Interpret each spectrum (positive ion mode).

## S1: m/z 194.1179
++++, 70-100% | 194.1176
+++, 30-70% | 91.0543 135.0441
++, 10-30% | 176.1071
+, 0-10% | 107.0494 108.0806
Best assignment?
Composition C11H16NO2+; not identified further. Eluted at 128 s.
Candidates for C11H16NO2 [M]+, with the chance of each: 6% benzyl-(carboxymethyl)-dimethylazanium, C[N+](C)(CC(=O)O)Cc1ccccc1; 4% (4-carboxyphenyl)methyl-trimethylazanium, C[N+](C)(C)Cc1ccc(C(=O)O)cc1; 90% none of these
Peak formulas, by exact mass: m/z 91.0543 C7H7+; m/z 107.0494 C7H7O+ (C4H9NO lost); m/z 108.0806 C7H10N+ (C4H6O2 lost); m/z 135.0441 C8H7O2+ (C3H9N lost); m/z 176.1071 C11H14NO+ (H2O lost); m/z 194.1176 C11H16NO2+ precursor

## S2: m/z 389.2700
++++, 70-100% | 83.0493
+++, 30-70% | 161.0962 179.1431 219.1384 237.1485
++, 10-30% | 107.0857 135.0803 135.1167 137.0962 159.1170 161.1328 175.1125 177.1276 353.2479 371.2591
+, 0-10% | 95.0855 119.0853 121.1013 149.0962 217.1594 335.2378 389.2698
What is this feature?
Composition C24H37O4+; not identified further. Eluted at 179 s.
Peak formulas, by exact mass: m/z 83.0493 C5H7O+; m/z 95.0855 C7H11+; m/z 107.0857 C8H11+; m/z 119.0853 C9H11+; m/z 135.0803 C9H11O+; m/z 135.1167 C10H15+; m/z 137.0962 C9H13O+; m/z 149.0962 C10H13O+; m/z 159.1170 C12H15+; m/z 161.0962 C11H13O+; m/z 161.1328 C12H17+; m/z 175.1125 C12H15O+; m/z 177.1276 C12H17O+; m/z 179.1431 C12H19O+; m/z 217.1594 C15H21O+; m/z 219.1384 C14H19O2+; m/z 237.1485 C14H21O3+; m/z 335.2378 C24H31O+ (3 H2O lost); m/z 353.2479 C24H33O2+ (2 H2O lost); m/z 371.2591 C24H35O3+ (H2O lost); m/z 389.2698 C24H37O4+ precursor

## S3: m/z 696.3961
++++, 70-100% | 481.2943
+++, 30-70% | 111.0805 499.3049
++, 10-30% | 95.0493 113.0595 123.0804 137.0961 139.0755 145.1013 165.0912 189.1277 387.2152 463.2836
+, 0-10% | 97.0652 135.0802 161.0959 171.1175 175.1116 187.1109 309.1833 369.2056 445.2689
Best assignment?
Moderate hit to arvenin III, CC(C)(O)C=CC(=O)C(C)(O)C1C(O)CC2(C)C3CC=C4C(CC(OC5OC(CO)C(O)C(O)C5O)C(=O)C4(C)C)C3(C)C(=O)CC12C; C36H54O12 as [M+NH4]+. The formula is firmer than the structure. Belongs to Lipids and lipid-like molecules > Steroids and steroid derivatives. Eluted at 193 s.
Peak formulas, by exact mass: m/z 95.0493 C6H7O+; m/z 97.0652 C6H9O+; m/z 111.0805 C7H11O+; m/z 113.0595 C6H9O2+; m/z 123.0804 C8H11O+; m/z 135.0802 C9H11O+; m/z 137.0961 C9H13O+; m/z 139.0755 C8H11O2+; m/z 145.1013 C11H13+; m/z 161.0959 C11H13O+; m/z 171.1175 C13H15+; m/z 175.1116 C12H15O+; m/z 187.1109 C13H15O+; m/z 189.1277 C13H17O+; m/z 369.2056 C23H29O4+; m/z 387.2152 C23H31O5+; m/z 499.3049 C30H43O6+

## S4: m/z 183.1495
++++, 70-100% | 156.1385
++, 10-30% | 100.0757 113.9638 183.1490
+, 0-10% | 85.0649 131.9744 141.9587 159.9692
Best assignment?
Ion C10H19N2O+, likely [M+H]+ of C10H18N2O; structure open. Eluted at 171 s.
Peak formulas, by exact mass: m/z 85.0649 C5H9O+ (C5H10N2 lost); m/z 100.0757 C5H10NO+ (C5H9N lost); m/z 156.1385 C9H18NO+ (HCN lost); m/z 183.1490 C10H19N2O+ precursor

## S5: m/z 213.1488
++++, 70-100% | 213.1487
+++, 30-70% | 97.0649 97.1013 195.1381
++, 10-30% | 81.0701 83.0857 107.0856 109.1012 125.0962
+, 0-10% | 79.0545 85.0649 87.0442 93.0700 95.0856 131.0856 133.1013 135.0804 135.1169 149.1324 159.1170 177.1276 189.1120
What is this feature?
Composition C12H21O3+; not identified further. Eluted at 173 s.
Peak formulas, by exact mass: m/z 79.0545 C6H7+; m/z 81.0701 C6H9+; m/z 83.0857 C6H11+; m/z 85.0649 C5H9O+; m/z 87.0442 C4H7O2+; m/z 93.0700 C7H9+; m/z 95.0856 C7H11+; m/z 97.0649 C6H9O+; m/z 97.1013 C7H13+; m/z 107.0856 C8H11+; m/z 109.1012 C8H13+; m/z 125.0962 C8H13O+ (C4H8O2 lost); m/z 131.0856 C10H11+ (C2H10O3 lost); m/z 133.1013 C10H13+ (C2H8O3 lost); m/z 135.0804 C9H11O+ (C3H10O2 lost); m/z 135.1169 C10H15+ (C2H6O3 lost); m/z 149.1324 C11H17+ (CH2O2 + H2O lost); m/z 159.1170 C12H15+ (3 H2O lost); m/z 177.1276 C12H17O+ (2 H2O lost); m/z 195.1381 C12H19O2+ (H2O lost); m/z 213.1487 C12H21O3+ precursor

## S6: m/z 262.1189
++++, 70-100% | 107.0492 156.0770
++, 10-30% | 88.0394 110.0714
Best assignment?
Ion C13H16N3O3+, likely [M+H]+ of C13H15N3O3; structure open. Likely class: Carboxylic acids and derivatives. Eluted at 157 s.
Peak formulas, by exact mass: m/z 88.0394 C3H6NO2+; m/z 107.0492 C7H7O+; m/z 110.0714 C5H8N3+; m/z 156.0770 C6H10N3O2+

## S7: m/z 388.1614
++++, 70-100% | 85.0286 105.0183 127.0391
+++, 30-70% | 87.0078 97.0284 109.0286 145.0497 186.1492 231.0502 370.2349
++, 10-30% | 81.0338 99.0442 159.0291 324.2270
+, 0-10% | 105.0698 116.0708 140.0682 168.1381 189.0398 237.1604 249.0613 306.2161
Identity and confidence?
Composition C17H26NO9+; not identified further. Likely class: Organooxygen compounds. Eluted at 159 s.
Peak formulas, by exact mass: m/z 81.0338 C5H5O+; m/z 85.0286 C4H5O2+; m/z 87.0078 C3H3O3+; m/z 97.0284 C5H5O2+; m/z 99.0442 C5H7O2+; m/z 105.0183 C3H5O4+; m/z 105.0698 C8H9+; m/z 109.0286 C6H5O2+; m/z 127.0391 C6H7O3+; m/z 145.0497 C6H9O4+; m/z 159.0291 C6H7O5+; m/z 168.1381 C10H18NO+; m/z 186.1492 C10H20NO2+; m/z 189.0398 C7H9O6+; m/z 231.0502 C9H11O7+; m/z 249.0613 C9H13O8+

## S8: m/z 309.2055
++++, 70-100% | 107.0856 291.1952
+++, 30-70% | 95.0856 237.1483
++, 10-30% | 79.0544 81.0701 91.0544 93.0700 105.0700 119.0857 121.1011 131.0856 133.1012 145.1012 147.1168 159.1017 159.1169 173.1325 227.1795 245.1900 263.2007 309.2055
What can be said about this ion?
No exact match. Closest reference: FA 18:2;O3 ([M+H-2H2O]+ 293.2111), shifted by +15.9949 (+O). (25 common, 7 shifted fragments) That gives C18H29O4+. The scaffold is a hypothesis. Eluted at 206 s.
Peak formulas, by exact mass: m/z 79.0544 C6H7+; m/z 81.0701 C6H9+; m/z 91.0544 C7H7+; m/z 93.0700 C7H9+; m/z 95.0856 C7H11+; m/z 105.0700 C8H9+; m/z 107.0856 C8H11+; m/z 119.0857 C9H11+; m/z 131.0856 C10H11+; m/z 133.1012 C10H13+; m/z 145.1012 C11H13+; m/z 147.1168 C11H15+; m/z 159.1169 C12H15+; m/z 173.1325 C13H17+; m/z 245.1900 C17H25O+ (CH2O2 + H2O lost); m/z 263.2007 C17H27O2+ (CH2O2 lost); m/z 291.1952 C18H27O3+ (H2O lost); m/z 309.2055 C18H29O4+ precursor

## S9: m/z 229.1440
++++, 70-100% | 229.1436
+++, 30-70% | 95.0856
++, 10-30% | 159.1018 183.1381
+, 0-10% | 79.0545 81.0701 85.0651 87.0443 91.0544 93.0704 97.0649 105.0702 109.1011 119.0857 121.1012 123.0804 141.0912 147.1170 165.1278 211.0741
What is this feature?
Ion C12H21O4+, likely [M+H]+ of C12H20O4; structure open. Eluted at 136 s.
Peak formulas, by exact mass: m/z 79.0545 C6H7+; m/z 81.0701 C6H9+; m/z 85.0651 C5H9O+; m/z 87.0443 C4H7O2+; m/z 91.0544 C7H7+; m/z 93.0704 C7H9+; m/z 95.0856 C7H11+; m/z 97.0649 C6H9O+; m/z 105.0702 C8H9+; m/z 109.1011 C8H13+; m/z 119.0857 C9H11+; m/z 123.0804 C8H11O+; m/z 141.0912 C8H13O2+ (C4H8O2 lost); m/z 147.1170 C11H15+ (CH6O4 lost); m/z 159.1018 C8H15O3+ (C4H6O lost); m/z 183.1381 C11H19O2+ (CH2O2 lost); m/z 229.1436 C12H21O4+ precursor

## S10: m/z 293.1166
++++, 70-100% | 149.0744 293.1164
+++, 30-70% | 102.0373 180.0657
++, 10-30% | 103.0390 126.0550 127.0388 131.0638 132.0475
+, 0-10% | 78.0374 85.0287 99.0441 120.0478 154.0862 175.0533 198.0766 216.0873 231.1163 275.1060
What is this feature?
Composition C11H21N2O5S+; not identified further. Eluted at 118 s.
Peak formulas, by exact mass: m/z 78.0374 C2H8NS+; m/z 85.0287 C4H5O2+; m/z 99.0441 C5H7O2+; m/z 102.0373 C4H8NS+; m/z 103.0390 C4H7O3+; m/z 120.0478 C4H10NOS+; m/z 126.0550 C6H8NO2+; m/z 127.0388 C6H7O3+; m/z 131.0638 C5H11N2S+; m/z 132.0475 C5H10NOS+; m/z 149.0744 C5H13N2OS+; m/z 154.0862 C8H12NO2+; m/z 180.0657 C9H10NO3+; m/z 198.0766 C9H12NO4+ (C2H9NOS lost); m/z 231.1163 C10H19N2O2S+ (CH2O3 lost); m/z 275.1060 C11H19N2O4S+ (H2O lost); m/z 293.1164 C11H21N2O5S+ precursor

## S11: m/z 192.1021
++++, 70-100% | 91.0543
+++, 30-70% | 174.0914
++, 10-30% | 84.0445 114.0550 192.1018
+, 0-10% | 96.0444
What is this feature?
Composition C11H14NO2+; not identified further. Eluted at 134 s.
Peak formulas, by exact mass: m/z 84.0445 C4H6NO+; m/z 91.0543 C7H7+; m/z 96.0444 C5H6NO+ (C6H8O lost); m/z 114.0550 C5H8NO2+ (C6H6 lost); m/z 174.0914 C11H12NO+ (H2O lost); m/z 192.1018 C11H14NO2+ precursor

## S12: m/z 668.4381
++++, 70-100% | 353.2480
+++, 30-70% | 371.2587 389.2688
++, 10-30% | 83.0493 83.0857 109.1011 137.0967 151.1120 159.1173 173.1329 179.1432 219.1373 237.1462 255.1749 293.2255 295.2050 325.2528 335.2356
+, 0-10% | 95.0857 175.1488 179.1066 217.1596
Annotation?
Ion C36H62NO10+, likely [M+NH4]+ of C36H58O10; structure open. Likely class: Steroids and steroid derivatives. Eluted at 181 s.
Peak formulas, by exact mass: m/z 83.0493 C5H7O+; m/z 83.0857 C6H11+; m/z 95.0857 C7H11+; m/z 109.1011 C8H13+; m/z 137.0967 C9H13O+; m/z 151.1120 C10H15O+; m/z 159.1173 C12H15+; m/z 173.1329 C13H17+; m/z 175.1488 C13H19+; m/z 179.1066 C11H15O2+; m/z 179.1432 C12H19O+; m/z 217.1596 C15H21O+; m/z 219.1373 C14H19O2+; m/z 255.1749 C18H23O+; m/z 293.2255 C22H29+; m/z 295.2050 C21H27O+; m/z 325.2528 C23H33O+; m/z 335.2356 C24H31O+; m/z 353.2480 C24H33O2+; m/z 371.2587 C24H35O3+; m/z 389.2688 C24H37O4+

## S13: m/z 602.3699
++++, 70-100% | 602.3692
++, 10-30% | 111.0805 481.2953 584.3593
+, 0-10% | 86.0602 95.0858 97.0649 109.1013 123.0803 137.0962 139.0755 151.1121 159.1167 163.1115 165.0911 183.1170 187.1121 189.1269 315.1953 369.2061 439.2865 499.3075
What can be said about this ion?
Composition C34H52NO8+; not identified further. Eluted at 189 s.
Peak formulas, by exact mass: m/z 86.0602 C4H8NO+; m/z 95.0858 C7H11+; m/z 97.0649 C6H9O+; m/z 109.1013 C8H13+; m/z 111.0805 C7H11O+; m/z 123.0803 C8H11O+; m/z 137.0962 C9H13O+; m/z 139.0755 C8H11O2+; m/z 151.1121 C10H15O+; m/z 159.1167 C12H15+; m/z 163.1115 C11H15O+; m/z 165.0911 C10H13O2+; m/z 183.1170 C14H15+; m/z 187.1121 C13H15O+; m/z 189.1269 C13H17O+; m/z 315.1953 C20H27O3+; m/z 369.2061 C23H29O4+; m/z 481.2953 C30H41O5+; m/z 499.3075 C30H43O6+; m/z 584.3593 C34H50NO7+ (H2O lost); m/z 602.3692 C34H52NO8+ precursor

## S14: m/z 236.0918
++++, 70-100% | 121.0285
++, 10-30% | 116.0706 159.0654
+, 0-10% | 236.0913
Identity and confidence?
Ion C12H14NO4+, likely [M+H]+ of C12H13NO4; structure open. Eluted at 123 s.
Peak formulas, by exact mass: m/z 116.0706 C5H10NO2+; m/z 121.0285 C7H5O2+; m/z 159.0654 C7H11O4+ (C5H3N lost); m/z 236.0913 C12H14NO4+ precursor

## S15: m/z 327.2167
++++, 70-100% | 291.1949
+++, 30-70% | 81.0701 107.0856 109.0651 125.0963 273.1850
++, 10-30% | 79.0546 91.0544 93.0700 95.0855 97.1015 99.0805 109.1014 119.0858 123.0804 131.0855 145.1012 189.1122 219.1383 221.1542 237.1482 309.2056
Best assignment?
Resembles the [M+H-H2O]+ spectrum of FA 18:2;O3 (m/z 311.2217); the precursor differs by +O. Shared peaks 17, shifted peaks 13. That gives C18H31O5+. The scaffold is a hypothesis. Eluted at 181 s.
Peak formulas, by exact mass: m/z 79.0546 C6H7+; m/z 81.0701 C6H9+; m/z 91.0544 C7H7+; m/z 93.0700 C7H9+; m/z 95.0855 C7H11+; m/z 97.1015 C7H13+; m/z 99.0805 C6H11O+; m/z 107.0856 C8H11+; m/z 109.0651 C7H9O+; m/z 109.1014 C8H13+; m/z 119.0858 C9H11+; m/z 123.0804 C8H11O+; m/z 125.0963 C8H13O+; m/z 131.0855 C10H11+; m/z 145.1012 C11H13+; m/z 273.1850 C18H25O2+ (3 H2O lost); m/z 291.1949 C18H27O3+ (2 H2O lost); m/z 309.2056 C18H29O4+ (H2O lost)

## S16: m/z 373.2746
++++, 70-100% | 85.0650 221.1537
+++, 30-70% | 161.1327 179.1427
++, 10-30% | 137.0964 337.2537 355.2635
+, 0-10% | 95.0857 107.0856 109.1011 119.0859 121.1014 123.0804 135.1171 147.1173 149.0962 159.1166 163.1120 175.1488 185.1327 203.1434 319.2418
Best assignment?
Composition C24H37O3+; not identified further. Likely class: Steroids and steroid derivatives. Eluted at 191 s.
Peak formulas, by exact mass: m/z 85.0650 C5H9O+; m/z 95.0857 C7H11+; m/z 107.0856 C8H11+; m/z 109.1011 C8H13+; m/z 119.0859 C9H11+; m/z 123.0804 C8H11O+; m/z 135.1171 C10H15+; m/z 137.0964 C9H13O+; m/z 147.1173 C11H15+; m/z 149.0962 C10H13O+; m/z 159.1166 C12H15+; m/z 161.1327 C12H17+; m/z 163.1120 C11H15O+; m/z 175.1488 C13H19+; m/z 179.1427 C12H19O+; m/z 185.1327 C14H17+; m/z 203.1434 C14H19O+; m/z 221.1537 C14H21O2+; m/z 319.2418 C24H31+ (3 H2O lost); m/z 337.2537 C24H33O+ (2 H2O lost); m/z 355.2635 C24H35O2+ (H2O lost)

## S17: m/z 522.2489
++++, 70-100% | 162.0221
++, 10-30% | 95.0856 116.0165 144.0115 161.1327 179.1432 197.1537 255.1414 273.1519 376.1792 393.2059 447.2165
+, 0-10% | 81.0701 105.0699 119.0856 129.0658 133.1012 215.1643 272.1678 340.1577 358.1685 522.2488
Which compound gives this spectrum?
Ion C22H40N3O9S+, likely [M+H]+ of C22H39N3O9S; structure open. Likely class: Carboxylic acids and derivatives. Eluted at 166 s.
Candidates for C22H39N3O9S [M+H]+, with the chance of each: 17% NC(CCC(=O)NC(CSC(CCCCCCCCCO)CC(=O)O)C(=O)NCC(=O)O)C(=O)O (in silico); 83% none of these
Peak formulas, by exact mass: m/z 81.0701 C6H9+; m/z 95.0856 C7H11+; m/z 116.0165 C4H6NOS+; m/z 119.0856 C9H11+; m/z 133.1012 C10H13+; m/z 144.0115 C5H6NO2S+; m/z 161.1327 C12H17+; m/z 162.0221 C5H8NO3S+; m/z 179.1432 C12H19O+; m/z 197.1537 C12H21O2+; m/z 215.1643 C12H23O3+; m/z 255.1414 C14H23O2S+; m/z 272.1678 C14H26NO2S+; m/z 273.1519 C14H25O3S+; m/z 340.1577 C17H26NO4S+; m/z 358.1685 C17H28NO5S+; m/z 376.1792 C17H30NO6S+; m/z 393.2059 C17H33N2O6S+; m/z 447.2165 C20H35N2O7S+ (C2H5NO2 lost); m/z 522.2488 C22H40N3O9S+ precursor

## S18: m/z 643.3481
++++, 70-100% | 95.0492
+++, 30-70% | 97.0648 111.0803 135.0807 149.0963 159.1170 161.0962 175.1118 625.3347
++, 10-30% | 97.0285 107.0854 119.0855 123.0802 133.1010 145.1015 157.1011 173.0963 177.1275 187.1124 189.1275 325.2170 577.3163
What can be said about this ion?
Composition C36H51O10+; not identified further. Likely class: Steroids and steroid derivatives. Eluted at 208 s.
Peak formulas, by exact mass: m/z 95.0492 C6H7O+; m/z 97.0285 C5H5O2+; m/z 97.0648 C6H9O+; m/z 107.0854 C8H11+; m/z 111.0803 C7H11O+; m/z 119.0855 C9H11+; m/z 123.0802 C8H11O+; m/z 133.1010 C10H13+; m/z 135.0807 C9H11O+; m/z 145.1015 C11H13+; m/z 149.0963 C10H13O+; m/z 157.1011 C12H13+; m/z 159.1170 C12H15+; m/z 161.0962 C11H13O+; m/z 173.0963 C12H13O+; m/z 175.1118 C12H15O+; m/z 177.1275 C12H17O+; m/z 187.1124 C13H15O+; m/z 189.1275 C13H17O+; m/z 325.2170 C22H29O2+; m/z 577.3163 C35H45O7+ (CH6O3 lost); m/z 625.3347 C36H49O9+ (H2O lost)

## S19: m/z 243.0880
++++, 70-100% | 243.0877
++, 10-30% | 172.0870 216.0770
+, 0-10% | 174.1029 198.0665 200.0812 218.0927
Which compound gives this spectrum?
[M+H]+ of C12H10N4O2: lumichrome, Cc1cc2nc3[nH]c(=O)[nH]c(=O)c3nc2cc1C. Likely class: Pteridines and derivatives. Eluted at 163 s.
Candidates for C12H10N4O2 [M+H]+, with the chance of each: 95% lumichrome, Cc1cc2nc3[nH]c(=O)[nH]c(=O)c3nc2cc1C; 5% none of these
Peak formulas, by exact mass: m/z 172.0870 C10H10N3+ (C2HNO2 lost); m/z 198.0665 C11H8N3O+ (CH3NO lost); m/z 200.0812 C11H10N3O+ (HNCO lost); m/z 216.0770 C11H10N3O2+ (HCN lost); m/z 243.0877 C12H11N4O2+ precursor

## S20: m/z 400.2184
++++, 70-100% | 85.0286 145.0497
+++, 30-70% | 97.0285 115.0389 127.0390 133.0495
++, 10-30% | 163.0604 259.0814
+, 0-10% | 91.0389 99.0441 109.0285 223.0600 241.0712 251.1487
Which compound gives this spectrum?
Ion C16H34NO10+, likely [M+NH4]+ of C16H30O10; structure open. Likely class: Fatty Acyls. Eluted at 119 s.
Candidates for C16H30O10 [M+NH4]+, with the chance of each: 13% CC(C)CCOC1OC(COC2OCC(O)C(O)C2O)C(O)C(O)C1O; 7% CCCCCOC1OC(COC2OCC(O)C(O)C2O)C(O)C(O)C1O (in silico); 80% none of these
Peak formulas, by exact mass: m/z 85.0286 C4H5O2+; m/z 97.0285 C5H5O2+; m/z 109.0285 C6H5O2+; m/z 115.0389 C5H7O3+; m/z 127.0390 C6H7O3+; m/z 133.0495 C5H9O4+; m/z 145.0497 C6H9O4+; m/z 163.0604 C6H11O5+

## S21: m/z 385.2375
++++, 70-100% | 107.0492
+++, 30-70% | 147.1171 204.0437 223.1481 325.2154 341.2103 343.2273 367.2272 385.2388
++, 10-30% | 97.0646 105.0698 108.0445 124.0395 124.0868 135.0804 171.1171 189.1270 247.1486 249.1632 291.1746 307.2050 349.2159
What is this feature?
Tentative composition C24H33O4+. Eluted at 208 s.
Peak formulas, by exact mass: m/z 97.0646 C6H9O+; m/z 105.0698 C8H9+; m/z 107.0492 C7H7O+; m/z 135.0804 C9H11O+; m/z 147.1171 C11H15+; m/z 171.1171 C13H15+; m/z 189.1270 C13H17O+; m/z 223.1481 C17H19+; m/z 249.1632 C19H21+; m/z 291.1746 C21H23O+ (C3H10O3 lost); m/z 307.2050 C22H27O+ (C2H6O3 lost); m/z 325.2154 C22H29O2+ (C2H4O2 lost); m/z 341.2103 C22H29O3+ (C2H4O lost); m/z 343.2273 C22H31O3+ (C2H2O lost); m/z 349.2159 C24H29O2+ (2 H2O lost); m/z 367.2272 C24H31O3+ (H2O lost); m/z 385.2388 C24H33O4+ precursor

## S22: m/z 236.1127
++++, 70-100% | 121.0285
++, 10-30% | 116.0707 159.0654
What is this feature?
Composition C9H18NO6+; not identified further. Eluted at 122 s.
Peak formulas, by exact mass: m/z 121.0285 C7H5O2+; m/z 159.0654 C7H11O4+ (C2H7NO2 lost)

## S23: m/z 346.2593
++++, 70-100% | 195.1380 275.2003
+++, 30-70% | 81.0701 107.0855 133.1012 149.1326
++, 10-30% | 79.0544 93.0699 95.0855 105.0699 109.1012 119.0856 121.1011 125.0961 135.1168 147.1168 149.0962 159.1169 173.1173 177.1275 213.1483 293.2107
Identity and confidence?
Ion C18H36NO5+, likely [M+NH4]+ of C18H32O5; structure open. Likely class: Fatty Acyls. Eluted at 213 s.
Peak formulas, by exact mass: m/z 79.0544 C6H7+; m/z 81.0701 C6H9+; m/z 93.0699 C7H9+; m/z 95.0855 C7H11+; m/z 105.0699 C8H9+; m/z 107.0855 C8H11+; m/z 109.1012 C8H13+; m/z 119.0856 C9H11+; m/z 125.0961 C8H13O+; m/z 133.1012 C10H13+; m/z 135.1168 C10H15+; m/z 147.1168 C11H15+; m/z 149.0962 C10H13O+; m/z 149.1326 C11H17+; m/z 159.1169 C12H15+; m/z 173.1173 C9H17O3+; m/z 177.1275 C12H17O+; m/z 213.1483 C12H21O3+; m/z 275.2003 C18H27O2+ (H9NO3 lost); m/z 293.2107 C18H29O3+ (2 H2O + NH3 lost)

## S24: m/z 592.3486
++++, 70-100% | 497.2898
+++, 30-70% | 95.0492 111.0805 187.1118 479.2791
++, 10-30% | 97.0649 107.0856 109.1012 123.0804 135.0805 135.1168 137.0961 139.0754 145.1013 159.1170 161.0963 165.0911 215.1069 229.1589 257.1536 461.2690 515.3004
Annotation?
Ion C32H50NO9+, likely [M+NH4]+ of C32H46O9; structure open. Likely class: Steroids and steroid derivatives. Eluted at 203 s.
Candidates for C32H46O9 [M+NH4]+, with the chance of each: 43% Cucurbitacin A, CC(=O)OC(C)(C)C=CC(=O)C(C)(O)C1C(O)CC2(C)C3CC=C4C(CC(O)C(=O)C4(C)C)C3(CO)C(=O)CC12C; 19% CC(=O)OC(C)(C)C=CC(=O)C(C)(O)C1C(O)CC2(C)C3C(O)C=C4C(CC(=O)C(O)C4(C)C)C3(C)C(=O)CC12C; 5% CC(=O)OC(C)(C)C(O)CC(=O)C(C)(O)C1C(O)CC2(C)C3CC=C4C(C=C(O)C(=O)C4(C)C)C3(C)C(=O)CC12C; 33% none of these
Peak formulas, by exact mass: m/z 95.0492 C6H7O+; m/z 97.0649 C6H9O+; m/z 107.0856 C8H11+; m/z 109.1012 C8H13+; m/z 111.0805 C7H11O+; m/z 123.0804 C8H11O+; m/z 135.0805 C9H11O+; m/z 135.1168 C10H15+; m/z 137.0961 C9H13O+; m/z 139.0754 C8H11O2+; m/z 145.1013 C11H13+; m/z 159.1170 C12H15+; m/z 161.0963 C11H13O+; m/z 165.0911 C10H13O2+; m/z 187.1118 C13H15O+; m/z 215.1069 C14H15O2+; m/z 229.1589 C16H21O+; m/z 257.1536 C17H21O2+; m/z 461.2690 C30H37O4+; m/z 479.2791 C30H39O5+; m/z 497.2898 C30H41O6+ (C2H9NO3 lost); m/z 515.3004 C30H43O7+ (C2H7NO2 lost)

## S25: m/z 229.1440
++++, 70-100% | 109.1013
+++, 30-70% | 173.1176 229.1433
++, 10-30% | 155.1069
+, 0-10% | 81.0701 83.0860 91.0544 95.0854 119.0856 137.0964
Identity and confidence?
Ion C12H21O4+, likely [M+H]+ of C12H20O4; structure open. Eluted at 157 s.
Peak formulas, by exact mass: m/z 81.0701 C6H9+; m/z 83.0860 C6H11+; m/z 91.0544 C7H7+; m/z 95.0854 C7H11+; m/z 109.1013 C8H13+; m/z 119.0856 C9H11+; m/z 137.0964 C9H13O+ (C3H8O3 lost); m/z 155.1069 C9H15O2+ (C3H6O2 lost); m/z 173.1176 C9H17O3+ (C3H4O lost); m/z 229.1433 C12H21O4+ precursor

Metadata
Sample origin: Cucumis melo
MS platform: Q Exactive
This injection: material: root, middle section; time: 5 days
Study: bacterized roots
Keywords: Bacterized melon roots
MassIVE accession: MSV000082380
